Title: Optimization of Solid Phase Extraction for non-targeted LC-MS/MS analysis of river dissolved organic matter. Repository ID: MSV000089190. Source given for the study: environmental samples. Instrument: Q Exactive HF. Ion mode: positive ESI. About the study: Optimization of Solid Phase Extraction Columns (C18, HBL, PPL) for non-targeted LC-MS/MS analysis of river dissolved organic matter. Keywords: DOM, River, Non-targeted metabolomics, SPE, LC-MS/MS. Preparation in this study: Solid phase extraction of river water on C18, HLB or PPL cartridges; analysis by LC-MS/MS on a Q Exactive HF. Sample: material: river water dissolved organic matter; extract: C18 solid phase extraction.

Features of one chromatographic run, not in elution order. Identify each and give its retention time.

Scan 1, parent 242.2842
Very strong (> 50 %): 242.2842 [C16H36N+ (precursor)]
Strong (15–50 %): 57.0706 [C4H9+ (loss of C12H27N)]	71.0862 [C5H11+ (loss of C11H25N)]
Medium (4–15 %): 130.1591 [C8H20N+ (loss of C8H16)]	219.2068
Result: Composition C16H36N+; not identified further. Likely class: Organonitrogen compounds. (p = 1.00). Eluted at 445 s.

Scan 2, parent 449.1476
Very strong (> 50 %): 86.0606 [C4H8NO+]	286.0263 [C15H9ClNO3+ (loss of C7H17NO3)]
Strong (15–50 %): 318.0519
Medium (4–15 %): 59.0495 [C3H7O+]	258.0308	303.3260	364.0921
Weak (≤ 4 %): 76.0679	214.1520	274.3220	275.2237	449.1512 [C22H26ClN2O6+ (precursor)]
Result: Likely formula C22H25ClN2O6 ([M+H]+, ion C22H26ClN2O6+). (p = 0.96). Eluted at 455 s.
Candidates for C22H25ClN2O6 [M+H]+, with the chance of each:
- CCOC(=O)c1c(COCCNC(C)=O)nc(C)c(C(=O)OC)c1-c1ccccc1Cl (in silico): 0.20
- something else: 0.80

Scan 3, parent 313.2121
Very strong (> 50 %): 225.1597 [C12H21N2O2+ (loss of C4H8O2)]	295.2016 [C16H27N2O3+ (loss of H2O)]
Medium (4–15 %): 81.0704 [C6H9+]	107.0856 [C8H11+]	157.0994	197.0970	197.1314	199.1112 [C14H15O+ (loss of C2H14N2O3)]	211.1107	253.1213	267.1352	295.1352	295.1730	303.3302
Result: Composition C16H29N2O4+; not identified further. (p = 0.98). Eluted at 404 s.

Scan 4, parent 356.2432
Very strong (> 50 %): 74.0971 [C4H12N+]
Medium (4–15 %): 57.0705 [C4H9+]	303.3173
Weak (≤ 4 %): 194.8025	245.0939
Result: Composition C19H34NO5+; not identified further. (p = 0.99). Eluted at 431 s.

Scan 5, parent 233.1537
Very strong (> 50 %): 233.1535 [C15H21O2+ (precursor)]
Strong (15–50 %): 149.0958 [C10H13O+ (loss of C5H8O)]	187.1480 [C14H19+ (loss of CH2O2)]
Medium (4–15 %): 105.0701 [C8H9+ (loss of C7H12O2)]	107.0853 [C8H11+ (loss of C7H10O2)]	119.0853 [C9H11+ (loss of C6H10O2)]	131.0853 [C10H11+ (loss of C5H10O2)]	133.1009 [C10H13+ (loss of C5H8O2)]	145.1010 [C11H13+ (loss of C4H8O2)]	159.1167 [C12H15+ (loss of C3H6O2)]	173.0956 [C12H13O+ (loss of C3H8O)]	173.1327 [C13H17+ (loss of C2H4O2)]	215.1425 [C15H19O+ (loss of H2O)]	223.1654
Result: Composition C15H21O2+; not identified further. (p = 1.00). Eluted at 457 s.
Candidates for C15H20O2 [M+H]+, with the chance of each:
- Isovelleral, CC1(C)CC2C=C(C=O)C3(C=O)CC3(C)C2C1: 0.14
- something else: 0.86

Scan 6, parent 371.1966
Very strong (> 50 %): 117.0701 [C9H9+]	209.1285 [C11H17N2O2+ (loss of C10H10O2)]
Strong (15–50 %): 110.0969 [C7H12N+]	160.1121 [C11H14N+]	206.1178 [C12H16NO2+ (loss of C9H11NO2)]	297.1965 [C19H25N2O+ (loss of C2H2O3)]
Medium (4–15 %): 138.0911 [C8H12NO+]	325.1871
Weak (≤ 4 %): 56.0500	73.0473	91.0546	134.0969	188.1073	353.1828
Result: Composition C21H27N2O4+; not identified further. Likely class: Carboxylic acids and derivatives. (p = 1.00). Eluted at 415 s.

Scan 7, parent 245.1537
Very strong (> 50 %): 121.0651 [C8H9O+ (loss of C8H12O)]	147.0806 [C10H11O+ (loss of C6H10O)]
Strong (15–50 %): 101.0601 [C5H9O2+ (loss of C11H12)]	171.0801 [C12H11O+ (loss of C4H10O)]	227.1434 [C16H19O+ (loss of H2O)]	245.1536 [C16H21O2+ (precursor)]
Medium (4–15 %): 55.0550 [C4H7+ (loss of C12H14O2)]	119.0856 [C9H11+ (loss of C7H10O2)]	137.0963 [C9H13O+ (loss of C7H8O)]	159.0804 [C11H11O+ (loss of C5H10O)]	161.0959 [C11H13O+ (loss of C5H8O)]	185.0954	187.1110	199.1113 [C14H15O+ (loss of C2H6O)]
Result: Composition C16H21O2+; not identified further. (p = 1.00). Eluted at 397 s.

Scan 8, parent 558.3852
Very strong (> 50 %): 73.0290 [C3H5O2+]	131.0706 [C6H11O3+]
Strong (15–50 %): 59.0498 [C3H7O+]	113.0598 [C6H9O2+]	117.0548 [C5H9O3+]	217.9184
Medium (4–15 %): 57.0344 [C3H5O+]	74.0969	163.0251	257.2295
Result: Likely formula C26H52O11 ([M+NH4]+, ion C26H56NO11+). (p = 0.93). Eluted at 416 s.

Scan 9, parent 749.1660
Very strong (> 50 %): 749.1671 [C37H37N2O9S3+ (precursor)]
Strong (15–50 %): 171.0110 [C7H7O3S+]	272.0376 [C14H10NO3S+]	306.0793	458.0720
Medium (4–15 %): 284.1433 [C21H18N+]	286.0535	303.3257	312.1625	483.1733 [C29H27N2O3S+]	498.1993 [C30H30N2O3S+•]	563.1276	579.1578	588.4562
Result: Formula C37H37N2O9S3, ion [M]+. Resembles Acid Blue 9 (CCN(Cc1cccc(S(=O)(=O)O)c1)c1ccc(C(=C2C=CC(=[N+](CC)Cc3cccc(S(=O)(=O)O)c3)C=C2)c2ccccc2S(=O)(=O)O)cc1) but not peak for peak; possibly an isomer. (Benzenoids > Benzene and substituted derivatives). Eluted at 465 s.

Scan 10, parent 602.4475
Very strong (> 50 %): 59.0498 [C3H7O+]
Strong (15–50 %): 103.0758 [C5H11O2+]	117.0912 [C6H13O2+]
Medium (4–15 %): 57.0341 [C3H5O+]
Weak (≤ 4 %): 74.0971	115.0763	161.1174	175.1331	220.8693	220.8898
Result: Likely formula C29H60O11 ([M+NH4]+, ion C29H64NO11+). Likely class: Organooxygen compounds. (p = 0.93). Eluted at 463 s.
Candidates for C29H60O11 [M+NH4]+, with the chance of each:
- CC(O)COC(C)COC(C)COC(C)COC(C)COC(C)COC(C)COC(C)COC(C)COCCO (in silico): 0.13
- CC(CO)OCC(C)OCC(C)OCC(C)OCC(C)OCC(C)OCC(C)OCC(C)OCC(C)OCCO (in silico): 0.09
- CCOCC(O)COC(C)COC(C)COC(C)COC(C)COC(C)COC(C)COC(C)COC(C)CO: 0.04
- something else: 0.74

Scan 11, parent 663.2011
Very strong (> 50 %): 517.1430	663.2007 [C28H34F3N2O13+ (precursor)]
Medium (4–15 %): 219.9219	473.1552	545.1730 [C27H27F2N2O8+ (loss of CH7FO5)]	575.1490	590.1696 [C25H30F2NO13+ (loss of C3H4FN)]	645.1924 [C28H32F3N2O12+ (loss of H2O)]
Weak (≤ 4 %): 486.1603	489.1121 [C20H20F3N2O9+ (loss of C8H14O4)]	499.1302	503.1325	587.1863 [C26H30F3N2O10+ (loss of C2H4O3)]	613.1631 [C27H28F3N2O11+ (loss of CH6O2)]
Result: Ion C28H34F3N2O13+; neutral C28H33F3N2O13, RDBE 12; structure open. Eluted at 410 s.

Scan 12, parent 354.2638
Very strong (> 50 %): 74.0971 [C4H12N+]
Medium (4–15 %): 57.0705 [C4H9+]	217.1159	217.1414	303.3239
Weak (≤ 4 %): 59.0496
Result: Composition C20H36NO4+; not identified further. (p = 1.00). Eluted at 408 s.

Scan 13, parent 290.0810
Very strong (> 50 %): 290.0809 [C18H12NO3+ (precursor)]
Strong (15–50 %): 262.0870 [C17H12NO2+ (loss of CO)]
Medium (4–15 %): 121.0285 [C7H5O2+ (loss of C11H7NO)]	168.0444 [C11H6NO+ (loss of C7H6O2)]	234.0909 [C16H12NO+ (loss of C2O2)]	272.0700 [C18H10NO2+ (loss of H2O)]
Weak (≤ 4 %): 102.8929	119.9393	206.0957 [C15H12N+ (loss of C3O3)]	211.0585	233.0829 [C16H11NO+•]
Result: Likely formula C18H11NO3 ([M+H]+, ion C18H12NO3+). (p = 0.93). Eluted at 436 s.

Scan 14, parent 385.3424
Very strong (> 50 %): 116.0708 [C5H10NO2+]	214.1801 [C12H24NO2+ (loss of C10H21NO)]
Strong (15–50 %): 385.3427 [C22H45N2O3+ (precursor)]
Medium (4–15 %): 74.0606 [C3H8NO+]	84.0448 [C4H6NO+]	220.1414	325.3214 [C20H41N2O+ (loss of C2H4O2)]
Weak (≤ 4 %): 102.0553	107.0852	109.0655	133.9902	220.1181	303.3171	321.1785
Result: Likely formula C22H44N2O3 ([M+H]+, ion C22H45N2O3+). Likely class: Organonitrogen compounds. (p = 0.98). Eluted at 468 s.

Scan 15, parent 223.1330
Very strong (> 50 %): 83.0862 [C6H11+ (loss of C7H8O3)]	107.0858 [C8H11+ (loss of C5H8O3)]	125.0963 [C8H13O+ (loss of C5H6O2)]	181.1223 [C11H17O2+ (loss of C2H2O)]
Strong (15–50 %): 83.0495 [C5H7O+ (loss of C8H12O2)]	139.0757 [C8H11O2+ (loss of C5H8O)]	163.0576	172.1248	177.0732	205.0626	220.2402	223.1325 [C13H19O3+ (precursor)]
Medium (4–15 %): 85.0288 [C4H5O2+ (loss of C9H14O)]	95.0856 [C7H11+ (loss of C6H8O3)]
Result: Composition C13H19O3+; not identified further. (p = 0.99). Eluted at 431 s.

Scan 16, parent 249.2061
Very strong (> 50 %): 59.0499 [C3H7O+ (loss of C10H22O3)]
Strong (15–50 %): 57.0707 [C4H9+ (loss of C9H20O4)]
Medium (4–15 %): 55.0186 [C3H3O+ (loss of C10H26O3)]	102.9951	133.1019 [C10H13+ (loss of C3H16O4)]	159.0208	213.0310	219.1191	219.1441	231.0414
Weak (≤ 4 %): 95.0857	119.0857	131.0259	203.1439
Result: Likely formula C13H28O4 ([M+H]+, ion C13H29O4+). Likely class: Organooxygen compounds. (p = 0.94). Eluted at 431 s.

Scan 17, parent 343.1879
Very strong (> 50 %): 57.0706 [C4H9+]
Strong (15–50 %): 55.0549 [C4H7+]	83.0861 [C6H11+]	98.9846 [H4O4P+]	101.0964 [C6H13O+]	143.0104 [C2H8O5P+]
Medium (4–15 %): 59.0499 [C3H7O+]	89.0600 [C4H9O2+]	125.0000 [C2H6O4P+]	199.0726 [C6H16O5P+ (loss of C8H16O2)]	243.0992 [C8H20O6P+ (loss of C6H12O)]	343.1900 [C14H32O7P+ (precursor)]
Weak (≤ 4 %): 169.0260	303.3273
Result: Likely formula C14H31O7P ([M+H]+, ion C14H32O7P+). Likely class: Organic phosphoric acids and derivatives. (p = 0.96). Eluted at 445 s.
Candidates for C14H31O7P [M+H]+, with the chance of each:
- bis(2-butoxyethyl) 2-hydroxyethyl phosphate, CCCCOCCOP(=O)(OCCO)OCCOCCCC: 0.30
- CCCCOCCOCCOP(=O)(O)OCCOCCCC (in silico): 0.11
- something else: 0.59

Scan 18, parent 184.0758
Very strong (> 50 %): 184.0756 [C12H10NO+ (precursor)]
Medium (4–15 %): 129.0699 [C10H9+ (loss of C2HNO)]	156.0806 [C11H10N+ (loss of CO)]
Weak (≤ 4 %): 69.0703	78.8773	116.0704	123.1163	125.1338	128.0618 [C10H8+•]	128.1427	142.1230
Result: Composition C12H10NO+; not identified further. (p = 0.99). Eluted at 432 s.

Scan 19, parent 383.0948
Very strong (> 50 %): 275.0372 [C14H11O4S+ (loss of C7H8O)]
Strong (15–50 %): 153.0010 [C7H5O2S+]	287.1074 [C20H15O2+ (loss of CH4O3S)]	383.0960 [C21H19O5S+ (precursor)]
Medium (4–15 %): 81.0705 [C6H9+]	95.0861 [C7H11+]	123.0440 [C7H7O2+]	155.0855 [C12H11+]	165.0703 [C13H9+]	183.0804 [C13H11O+]	195.0811 [C14H11O+ (loss of C7H8O4S)]	301.1224 [C21H17O2+ (loss of H2O3S)]	302.1301	303.3349
Result: Composition C21H19O5S+; not identified further. (p = 0.93). Eluted at 411 s.

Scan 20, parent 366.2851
Very strong (> 50 %): 57.0342 [C3H5O+]
Strong (15–50 %): 59.0499 [C3H7O+]	74.0971	99.0810 [C6H11O+]	157.1225 [C9H17O2+]
Medium (4–15 %): 115.0752 [C6H11O2+]	117.0929	169.9207	303.3475	317.9238	336.6848	353.6908
Result: Likely formula C18H36O6 ([M+NH4]+, ion C18H40NO6+). (p = 0.98). Eluted at 450 s.
Candidates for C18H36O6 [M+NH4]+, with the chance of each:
- C=CCOCC(C)OCC(C)OCC(C)OCC(C)OCC(C)O: 0.36
- C=CCOC(C)COC(C)COC(C)COC(C)COC(C)CO: 0.12
- CC1COC(C)COC(C)COC(C)COC(C)COC(C)CO1: 0.06
- something else: 0.46

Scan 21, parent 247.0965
Very strong (> 50 %): 145.0648 [C10H9O+ (loss of C4H6O3)]
Strong (15–50 %): 103.0392 [C4H7O3+ (loss of C10H8O)]	171.0802 [C12H11O+ (loss of C2H4O3)]
Medium (4–15 %): 105.0702 [C8H9+ (loss of C6H6O4)]	117.0701 [C9H9+ (loss of C5H6O4)]	124.0869	129.0700 [C10H9+ (loss of C4H6O4)]	131.0859 [C10H11+ (loss of C4H4O4)]	143.0853 [C11H11+ (loss of C3H4O4)]	145.1011 [C11H13+ (loss of C3H2O4)]	157.0642 [C11H9O+ (loss of C3H6O3)]	187.1127	187.1491	201.0912 [C13H13O2+ (loss of CH2O2)]
Result: Likely formula C14H14O4 ([M+H]+, ion C14H15O4+). Likely class: Naphthalenes. (p = 0.96). Eluted at 447 s.
Candidates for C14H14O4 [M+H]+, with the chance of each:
- 2-(2-naphthalen-2-yloxyethoxy)acetic acid, O=C(O)COCCOc1ccc2ccccc2c1: 0.29
- O=C(CO)OCCOc1ccc2ccccc2c1 (in silico): 0.04
- something else: 0.67

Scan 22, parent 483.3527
Very strong (> 50 %): 59.0498 [C3H7O+]
Strong (15–50 %): 117.0915 [C6H13O2+]
Medium (4–15 %): 57.0343 [C3H5O+]
Weak (≤ 4 %): 74.0967	175.1323 [C9H19O3+]	303.3264
Result: [M+H]+ of PPG (8) (C24H50O9); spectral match. CC(O)COC(C)COC(C)COC(C)COC(C)COC(C)COC(C)COC(C)CO. Compound class: Organooxygen compounds. Eluted at 420 s.

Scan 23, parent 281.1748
Very strong (> 50 %): 133.0650 [C9H9O+ (loss of C7H16O3)]	175.1478 [C13H19+ (loss of C3H6O4)]
Strong (15–50 %): 81.0702 [C6H9+]	119.0857 [C9H11+ (loss of C7H14O4)]	149.0960 [C10H13O+ (loss of C6H12O3)]	157.1011	159.1169 [C12H15+ (loss of C4H10O4)]	199.1479 [C15H19+ (loss of CH6O4)]	217.1586 [C15H21O+ (loss of CH2O2 + H2O)]	219.1739 [C15H23O+ (loss of CH2O3)]	235.1696 [C15H23O2+ (loss of CH2O2)]	245.1523	263.1632	266.9984
Result: Likely formula C16H24O4 ([M+H]+, ion C16H25O4+). (p = 0.94). Eluted at 408 s.

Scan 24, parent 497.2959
Very strong (> 50 %): 59.0498 [C3H7O+]
Strong (15–50 %): 131.0704 [C6H11O3+]
Medium (4–15 %): 73.0285 [C3H5O2+]	74.0968	103.0754 [C5H11O2+]	117.0542 [C5H9O3+]
Weak (≤ 4 %): 57.0340	66.0333	258.2957
Result: Composition C23H45O11+; not identified further. (p = 0.91). Eluted at 408 s.

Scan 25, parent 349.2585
Very strong (> 50 %): 57.0342 [C3H5O+]
Strong (15–50 %): 59.0498 [C3H7O+]
Medium (4–15 %): 69.0705 [C5H9+]	81.0703 [C6H9+]	93.0703 [C7H9+]	95.0858 [C7H11+]	99.0806 [C6H11O+]	107.0856 [C8H11+]	115.0755 [C6H11O2+]	119.0857 [C9H11+]	121.1008 [C9H13+]	157.1224 [C9H17O2+ (loss of C9H20O4)]	271.1688	285.1863
Result: Composition C18H37O6+; not identified further. (p = 0.99). Eluted at 451 s.

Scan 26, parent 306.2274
Very strong (> 50 %): 57.0342 [C3H5O+]
Strong (15–50 %): 99.0806 [C6H11O+]	115.0753 [C6H11O2+ (loss of C9H21NO3)]	220.0710
Medium (4–15 %): 59.0497 [C3H7O+]	73.0367	79.0893	83.8665	97.0652 [C6H9O+]	147.8178	157.1228 [C9H17O2+ (loss of C6H15NO3)]	231.9889	285.0777
Result: Likely formula C15H28O5 ([M+NH4]+, ion C15H32NO5+). (p = 0.93). Eluted at 413 s.

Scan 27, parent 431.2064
Very strong (> 50 %): 119.0857 [C9H11+]
Strong (15–50 %): 107.0856 [C8H11+]	135.0804 [C9H11O+]	221.1345
Medium (4–15 %): 74.0971	79.0548 [C6H7+]	91.0551 [C7H7+]	109.0656 [C7H9O+]	208.8380	286.9765	347.0514	391.9778
Result: Composition C24H31O7+; not identified further. (p = 0.98). Eluted at 424 s.

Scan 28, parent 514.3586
Very strong (> 50 %): 59.0498 [C3H7O+]	131.0703 [C6H11O3+]
Medium (4–15 %): 74.0969	103.0755 [C5H11O2+]	117.0550 [C5H9O3+]	117.0911 [C6H13O2+]
Weak (≤ 4 %): 57.0341	69.0703	73.0290	87.0808	115.0751	141.0902	175.1329	303.3313
Result: Likely formula C24H48O10 ([M+NH4]+, ion C24H52NO10+). (p = 0.96). Eluted at 422 s.
Candidates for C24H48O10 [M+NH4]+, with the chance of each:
- CC(O)COC(C)COC(C)COC(C)COC(C)COC(C)COC(C)COC(C)C(=O)O (in silico): 0.16
- CC(O)COC(C)COC(C)COC(C)C(=O)OC(C)COC(C)COC(C)COC(C)CO: 0.08
- CC(O)COC(C)COC(C)COC(C)COC(C)COC(C)COC(C)COCCC(=O)O: 0.04
- something else: 0.72

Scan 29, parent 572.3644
Very strong (> 50 %): 59.0498 [C3H7O+]	131.0704 [C6H11O3+]
Strong (15–50 %): 73.0290 [C3H5O2+]	103.0757 [C5H11O2+]	218.2779
Medium (4–15 %): 74.0968	89.0597 [C4H9O2+]	117.0545 [C5H9O3+]	117.0911 [C6H13O2+]	295.2009	303.3396
Weak (≤ 4 %): 73.0421	113.0592	448.5303
Result: Likely formula C26H50O12 ([M+NH4]+, ion C26H54NO12+). (p = 0.96). Eluted at 447 s.

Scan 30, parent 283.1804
Very strong (> 50 %): 210.1277 [C15H16N+ (loss of C3H7NO)]	224.1307 [C15H16N2+•]	266.1775 [C18H22N2+•]
Medium (4–15 %): 145.1011 [C11H13+ (loss of C7H10N2O)]	182.0965 [C13H12N+ (loss of C5H11NO)]	183.1039 [C13H13N+•]	185.0833	209.1073 [C14H13N2+ (loss of C4H10O)]	209.1235	223.1227 [C15H15N2+ (loss of C3H8O)]	251.1530	268.9782
Weak (≤ 4 %): 143.0862	265.1688
Result: Likely formula C18H22N2O ([M+H]+, ion C18H23N2O+). (p = 0.92). Eluted at 441 s.
Candidates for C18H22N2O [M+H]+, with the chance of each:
- C=C1c2[nH]c3ccccc3c2C2C(CC)C1CC[N+]2(C)[O-]: 0.14
- something else: 0.86

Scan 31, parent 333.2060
Very strong (> 50 %): 109.1015 [C8H13+]
Strong (15–50 %): 135.0808 [C9H11O+ (loss of C11H18O3)]	163.0751 [C10H11O2+ (loss of C10H18O2)]	333.2050 [C20H29O4+ (precursor)]
Medium (4–15 %): 67.0548 [C5H7+]	81.0700 [C6H9+]	95.0857 [C7H11+]	105.0699 [C8H9+]	107.0859 [C8H11+]	119.0857 [C9H11+]	145.1018 [C11H13+ (loss of C9H16O4)]	159.1169 [C12H15+ (loss of C8H14O4)]	269.1884	315.1938
Result: Composition C20H29O4+; not identified further. (p = 1.00). Eluted at 432 s.
